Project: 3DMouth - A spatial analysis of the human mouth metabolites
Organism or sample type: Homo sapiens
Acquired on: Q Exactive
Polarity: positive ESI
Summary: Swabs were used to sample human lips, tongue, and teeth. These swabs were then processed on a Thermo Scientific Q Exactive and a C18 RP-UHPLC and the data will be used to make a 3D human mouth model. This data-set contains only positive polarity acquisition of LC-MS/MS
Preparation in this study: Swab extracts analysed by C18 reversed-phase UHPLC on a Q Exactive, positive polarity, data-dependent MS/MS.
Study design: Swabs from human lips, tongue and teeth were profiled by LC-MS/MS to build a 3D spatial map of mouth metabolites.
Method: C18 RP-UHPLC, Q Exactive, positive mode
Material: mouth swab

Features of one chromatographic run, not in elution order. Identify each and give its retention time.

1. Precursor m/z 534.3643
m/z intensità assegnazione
129.0911 100 C7H13O2+
155.0702 89
133.1012 82
103.0757 75 C5H11O2+
217.1069 65 C10H17O5+
91.0547 60 C7H7+
173.0808 57 C8H13O4+
89.0602 31 C4H9O2+
147.1015 26 C7H15O3+
111.0443 26 C6H7O2+
133.0863 19
159.1168 15 C12H15+
534.3637 13 C27H52NO9+ precursor
433.2065 13
345.1965 10
134.1063 10
131.0873 9
389.1795 9
129.0546 9 C6H9O3+
83.0506 7 C5H7O+
85.0653 7 C5H9O+
101.0600 7 C5H9O2+
Annotation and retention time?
Likely formula C27H48O9 ([M+NH4]+, ion C27H52NO9+). (p = 0.94). Elutes at 5.1 min.

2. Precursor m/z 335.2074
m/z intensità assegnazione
88.0762 100 C4H10NO+
248.1391 88 C13H18N3O2+
335.2071 31 C17H27N4O3+ precursor
249.1422 17
100.0761 16 C5H10NO+
103.0757 14 C5H11O2+
75.1003 7
87.0445 5 C4H7O2+
262.1183 4 C13H16N3O3+
89.0793 4
89.0600 3
203.0942 2
85.0655 2
Which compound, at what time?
Likely formula C17H26N4O3 ([M+H]+, ion C17H27N4O3+). Likely class: Benzene and substituted derivatives. (p = 0.90). Elutes at 3.2 min.

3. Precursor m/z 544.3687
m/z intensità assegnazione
103.0757 100 C5H11O2+
89.0602 87 C4H9O2+
133.0859 55
147.1015 48 C7H15O3+
177.1120 16 C8H17O4+
87.0445 11 C4H7O2+
104.0790 5
155.0701 5
134.0893 4
131.1066 4 C7H15O2+
90.0634 4
148.1047 4
191.1276 3
209.1381 3
87.0808 3
117.0912 3
447.3469 2
107.0707 2
253.1643 2
Identity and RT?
Likely formula C25H50O11 ([M+NH4]+, ion C25H54NO11+). (p = 0.89). Elutes at 4.5 min.

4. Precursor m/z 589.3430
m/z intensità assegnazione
103.0757 100 C5H11O2+
89.0602 36 C4H9O2+
147.1015 25 C7H15O3+
133.0860 21
87.0455 7 C4H7O2+
205.1069 7 C9H17O5+
104.0802 6
117.0548 5 C5H9O3+
117.0911 5 C6H13O2+
177.1122 4
447.3462 2
Which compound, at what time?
Ion formula C26H53O14+; adduct and structure open. Likely class: Carboxylic acids and derivatives. (p = 1.00). Elutes at 3.2 min.

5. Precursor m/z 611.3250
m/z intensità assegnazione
611.3244 100 C26H52NaO14+ precursor
565.3193 2 C25H50NaO12+
566.3225 1
123.0918 1
What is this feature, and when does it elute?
Likely formula C26H52O14 ([M+Na]+, ion C26H52NaO14+). Likely class: Carboxylic acids and derivatives. This ion alone may not settle the call. (p = 0.92). Elutes at 3.2 min.

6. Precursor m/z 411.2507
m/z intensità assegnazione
411.2502 100 C24H36NaO4+ precursor
89.0602 2
103.0759 1 C5H11O2+
133.0860 1
121.0650 1 C8H9O+
85.1027 1
95.0171 1
123.0815 1 C8H11O+
285.0128 1
283.0330 1
What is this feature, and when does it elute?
Likely formula C24H36O4 ([M+Na]+, ion C24H36NaO4+). Likely class: Prenol lipids. This ion alone may not settle the call. (p = 0.93). Elutes at 6.9 min.

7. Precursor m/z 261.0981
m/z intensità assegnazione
244.0713 100 C12H10N3O3+
155.0701 48
173.0811 17 C9H9N4+
245.0746 16
216.0766 14 C11H10N3O2+
111.0443 9 C6H7O2+
127.0754 7
149.0709 7 C8H9N2O+
83.0496 5 C5H7O+
156.0735 5
217.1064 4
199.0505 3
199.0994 3
129.0562 3
123.0933 3
122.0602 3
89.0601 3
109.0652 2
175.0861 2
217.0635 2
Annotation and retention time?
Likely formula C12H12N4O3 ([M+H]+, ion C12H13N4O3+). (p = 0.72). Elutes at 2.2 min.
